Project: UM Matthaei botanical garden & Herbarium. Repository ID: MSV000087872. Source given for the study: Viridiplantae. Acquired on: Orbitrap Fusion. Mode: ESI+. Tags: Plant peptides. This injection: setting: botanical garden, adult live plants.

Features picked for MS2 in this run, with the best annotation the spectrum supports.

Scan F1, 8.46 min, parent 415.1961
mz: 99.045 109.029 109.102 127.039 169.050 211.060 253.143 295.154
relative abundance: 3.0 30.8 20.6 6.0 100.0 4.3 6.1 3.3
assignment: - [C6H5O2+] [C8H13+] [C6H7O3+] [C8H9O4+] [C10H11O5+] [C14H21O4+] -
Call: The ion is C20H31O9+.

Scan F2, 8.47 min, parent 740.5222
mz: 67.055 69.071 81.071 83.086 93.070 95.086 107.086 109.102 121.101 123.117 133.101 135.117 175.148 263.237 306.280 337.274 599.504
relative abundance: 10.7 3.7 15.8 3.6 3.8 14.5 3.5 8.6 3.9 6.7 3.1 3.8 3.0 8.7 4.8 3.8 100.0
assignment: [C5H7+] - [C6H9+] - - [C7H11+] - [C8H13+] - [C9H15+] - - - [C18H31O+] [C20H36NO+] - [C39H67O4+]
Call: [M+H]+ of PE 36:4, C41H74NO8P (rule-based lipid annotation).

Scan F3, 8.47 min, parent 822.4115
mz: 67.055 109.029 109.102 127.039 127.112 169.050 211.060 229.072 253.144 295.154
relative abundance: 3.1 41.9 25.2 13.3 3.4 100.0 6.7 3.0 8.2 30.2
assignment: - [C6H5O2+] [C8H13+] [C6H7O3+] - [C8H9O4+] [C10H11O5+] - [C14H21O4+] [C16H23O5+]
Call: Ion C38H64NO18+, likely [M+NH4]+ of C38H60O18; structure open.

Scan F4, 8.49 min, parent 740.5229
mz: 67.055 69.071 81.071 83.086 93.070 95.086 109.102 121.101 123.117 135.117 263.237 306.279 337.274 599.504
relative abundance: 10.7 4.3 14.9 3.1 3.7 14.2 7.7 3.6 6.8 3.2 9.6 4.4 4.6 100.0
assignment: [C5H7+] [C5H9+] [C6H9+] - - [C7H11+] [C8H13+] - [C9H15+] - [C18H31O+] [C20H36NO+] [C21H37O3+] [C39H67O4+]
Call: Lipid: PE 36:4 (C41H74NO8P, [M+H]+).

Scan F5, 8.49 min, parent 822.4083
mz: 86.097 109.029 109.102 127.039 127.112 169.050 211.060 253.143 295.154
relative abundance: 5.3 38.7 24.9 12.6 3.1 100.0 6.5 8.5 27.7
assignment: - [C6H5O2+] [C8H13+] [C6H7O3+] - [C8H9O4+] [C10H11O5+] [C14H21O4+] [C16H23O5+]
Call: Ion C38H64NO18+, likely [M+NH4]+ of C38H60O18; structure open.

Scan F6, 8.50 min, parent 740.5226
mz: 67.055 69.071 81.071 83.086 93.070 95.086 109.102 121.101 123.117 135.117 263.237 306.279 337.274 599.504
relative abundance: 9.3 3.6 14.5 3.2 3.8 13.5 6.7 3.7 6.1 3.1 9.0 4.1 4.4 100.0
assignment: [C5H7+] - [C6H9+] - - [C7H11+] [C8H13+] - [C9H15+] - [C18H31O+] [C20H36NO+] [C21H37O3+] [C39H67O4+]
Call: [M+H]+ of PE 36:4, C41H74NO8P (rule-based lipid annotation).

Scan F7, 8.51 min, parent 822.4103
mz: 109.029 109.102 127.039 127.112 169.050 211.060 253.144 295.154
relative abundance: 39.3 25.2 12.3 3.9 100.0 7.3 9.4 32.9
assignment: [C6H5O2+] [C8H13+] [C6H7O3+] - [C8H9O4+] [C10H11O5+] [C14H21O4+] [C16H23O5+]
Call: Ion C38H64NO18+, likely [M+NH4]+ of C38H60O18; structure open.

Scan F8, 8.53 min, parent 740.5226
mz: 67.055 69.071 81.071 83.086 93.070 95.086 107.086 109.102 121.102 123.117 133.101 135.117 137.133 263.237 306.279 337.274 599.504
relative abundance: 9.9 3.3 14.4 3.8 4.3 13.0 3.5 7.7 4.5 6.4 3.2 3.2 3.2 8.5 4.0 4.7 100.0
assignment: [C5H7+] - [C6H9+] - [C7H9+] [C7H11+] - [C8H13+] [C9H13+] [C9H15+] - - - [C18H31O+] - [C21H37O3+] [C39H67O4+]
Call: Level 3: PE 36:4 | C41H74NO8P | [M+H]+.

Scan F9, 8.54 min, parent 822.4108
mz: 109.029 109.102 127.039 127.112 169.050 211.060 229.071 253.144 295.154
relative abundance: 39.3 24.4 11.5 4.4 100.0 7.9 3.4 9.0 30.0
assignment: [C6H5O2+] [C8H13+] [C6H7O3+] [C8H15O+] [C8H9O4+] [C10H11O5+] - [C14H21O4+] [C16H23O5+]
Call: Ion C38H64NO18+, likely [M+NH4]+ of C38H60O18; structure open.

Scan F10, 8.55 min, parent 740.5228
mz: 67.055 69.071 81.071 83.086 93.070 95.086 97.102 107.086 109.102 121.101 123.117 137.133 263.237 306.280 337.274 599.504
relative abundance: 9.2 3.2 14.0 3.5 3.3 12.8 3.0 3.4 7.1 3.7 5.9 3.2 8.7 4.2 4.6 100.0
assignment: [C5H7+] - [C6H9+] - - [C7H11+] - - [C8H13+] - [C9H15+] - [C18H31O+] [C20H36NO+] [C21H37O3+] [C39H67O4+]
Call: Fragments are those of a phosphatidylethanolamine. Mass fits PE 36:4, C41H74NO8P, as [M+H]+. Sum composition; the individual chains are not resolved.

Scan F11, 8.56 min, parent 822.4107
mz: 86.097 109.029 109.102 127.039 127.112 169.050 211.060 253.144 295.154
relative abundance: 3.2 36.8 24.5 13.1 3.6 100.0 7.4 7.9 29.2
assignment: - [C6H5O2+] [C8H13+] [C6H7O3+] - [C8H9O4+] [C10H11O5+] [C14H21O4+] [C16H23O5+]
Call: Ion C38H64NO18+, likely [M+NH4]+ of C38H60O18; structure open.

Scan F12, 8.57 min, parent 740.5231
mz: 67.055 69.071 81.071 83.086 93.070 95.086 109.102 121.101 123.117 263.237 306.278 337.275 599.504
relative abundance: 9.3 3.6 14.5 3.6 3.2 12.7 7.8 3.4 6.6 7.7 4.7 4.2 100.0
assignment: [C5H7+] - [C6H9+] - - [C7H11+] [C8H13+] - [C9H15+] [C18H31O+] [C20H36NO+] [C21H37O3+] [C39H67O4+]
Call: Fragments are those of a phosphatidylethanolamine. Mass fits PE 36:4, C41H74NO8P, as [M+H]+.

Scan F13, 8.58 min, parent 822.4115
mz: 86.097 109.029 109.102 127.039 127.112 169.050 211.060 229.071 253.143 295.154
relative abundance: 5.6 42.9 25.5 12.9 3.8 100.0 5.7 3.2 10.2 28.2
assignment: - [C6H5O2+] [C8H13+] [C6H7O3+] - [C8H9O4+] [C10H11O5+] - [C14H21O4+] [C16H23O5+]
Call: Ion C38H64NO18+, likely [M+NH4]+ of C38H60O18; structure open.

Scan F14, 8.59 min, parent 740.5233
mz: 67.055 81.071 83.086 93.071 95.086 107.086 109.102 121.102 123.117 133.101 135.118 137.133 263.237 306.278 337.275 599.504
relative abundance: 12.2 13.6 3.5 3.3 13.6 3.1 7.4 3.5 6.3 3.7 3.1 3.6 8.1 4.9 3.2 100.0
assignment: [C5H7+] [C6H9+] - - [C7H11+] - [C8H13+] - [C9H15+] - - - [C18H31O+] - - [C39H67O4+]
Call: Level 3: PE 36:4 | C41H74NO8P | [M+H]+. Sum composition; the individual chains are not resolved.

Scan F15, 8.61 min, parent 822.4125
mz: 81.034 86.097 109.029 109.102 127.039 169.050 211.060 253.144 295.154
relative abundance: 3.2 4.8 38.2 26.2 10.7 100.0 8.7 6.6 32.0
assignment: - - [C6H5O2+] [C8H13+] [C6H7O3+] [C8H9O4+] [C10H11O5+] [C14H21O4+] [C16H23O5+]
Call: Ion C38H64NO18+, likely [M+NH4]+ of C38H60O18; structure open.

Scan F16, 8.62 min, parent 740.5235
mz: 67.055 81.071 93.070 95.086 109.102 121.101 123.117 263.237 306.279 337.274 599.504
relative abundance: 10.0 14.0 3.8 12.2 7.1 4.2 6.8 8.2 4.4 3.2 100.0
assignment: [C5H7+] [C6H9+] - [C7H11+] [C8H13+] [C9H13+] [C9H15+] [C18H31O+] [C20H36NO+] - [C39H67O4+]
Call: PE 36:4, C41H74NO8P, [M+H]+; phosphatidylethanolamine by its class-specific fragments. Sum composition; the individual chains are not resolved.

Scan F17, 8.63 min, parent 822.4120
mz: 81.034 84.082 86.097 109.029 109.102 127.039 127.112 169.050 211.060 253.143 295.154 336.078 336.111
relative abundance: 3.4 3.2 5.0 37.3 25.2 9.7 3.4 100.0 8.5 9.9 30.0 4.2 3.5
assignment: - - - [C6H5O2+] [C8H13+] [C6H7O3+] - [C8H9O4+] [C10H11O5+] - [C16H23O5+] [C8H18NO13+] -
Call: Ion C38H64NO18+, likely [M+NH4]+ of C38H60O18; structure open.

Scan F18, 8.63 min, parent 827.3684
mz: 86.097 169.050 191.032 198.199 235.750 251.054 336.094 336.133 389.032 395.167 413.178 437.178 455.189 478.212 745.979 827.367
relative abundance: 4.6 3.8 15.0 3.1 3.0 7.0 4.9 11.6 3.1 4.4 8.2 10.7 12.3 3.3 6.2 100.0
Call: No confident match or formula.

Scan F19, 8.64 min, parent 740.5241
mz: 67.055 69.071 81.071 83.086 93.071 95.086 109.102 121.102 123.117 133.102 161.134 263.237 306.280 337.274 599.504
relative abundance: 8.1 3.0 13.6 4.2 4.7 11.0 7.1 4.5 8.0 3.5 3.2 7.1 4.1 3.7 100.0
assignment: [C5H7+] - [C6H9+] [C6H11+] [C7H9+] [C7H11+] [C8H13+] [C9H13+] [C9H15+] - - [C18H31O+] [C20H36NO+] - [C39H67O4+]
Call: Fragments are those of a phosphatidylethanolamine. Mass fits PE 36:4, C41H74NO8P, as [M+H]+. Sum composition; the individual chains are not resolved.

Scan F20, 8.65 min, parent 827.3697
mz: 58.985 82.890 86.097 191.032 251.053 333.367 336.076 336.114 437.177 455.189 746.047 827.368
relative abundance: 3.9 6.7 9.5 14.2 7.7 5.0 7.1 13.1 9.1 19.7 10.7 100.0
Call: Unknown.

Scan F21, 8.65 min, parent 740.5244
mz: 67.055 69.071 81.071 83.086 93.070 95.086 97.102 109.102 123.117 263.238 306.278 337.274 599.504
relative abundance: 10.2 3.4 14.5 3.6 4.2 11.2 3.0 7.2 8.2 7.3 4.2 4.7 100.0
assignment: [C5H7+] - [C6H9+] - [C7H9+] [C7H11+] - [C8H13+] [C9H15+] [C18H31O+] - [C21H37O3+] [C39H67O4+]
Call: PE 36:4, C41H74NO8P, [M+H]+; phosphatidylethanolamine by its class-specific fragments.

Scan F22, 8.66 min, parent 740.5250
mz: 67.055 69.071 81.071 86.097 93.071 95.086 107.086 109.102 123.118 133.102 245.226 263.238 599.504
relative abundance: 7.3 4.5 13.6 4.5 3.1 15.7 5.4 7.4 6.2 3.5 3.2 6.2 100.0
assignment: [C5H7+] [C5H9+] [C6H9+] - - [C7H11+] [C8H11+] [C8H13+] [C9H15+] - - [C18H31O+] [C39H67O4+]
Call: [M+H]+ of PE 36:4, C41H74NO8P (rule-based lipid annotation).

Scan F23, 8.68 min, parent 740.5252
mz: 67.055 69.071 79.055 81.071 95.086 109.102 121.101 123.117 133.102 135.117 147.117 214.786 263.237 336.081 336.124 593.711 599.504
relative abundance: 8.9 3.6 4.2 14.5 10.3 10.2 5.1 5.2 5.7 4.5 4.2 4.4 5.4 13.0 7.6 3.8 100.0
assignment: [C5H7+] - [C6H7+] [C6H9+] [C7H11+] - [C9H13+] [C9H15+] [C10H13+] [C10H15+] [C11H15+] - [C18H31O+] - - - [C39H67O4+]
Call: PE 36:4, C41H74NO8P, [M+H]+; phosphatidylethanolamine by its class-specific fragments.
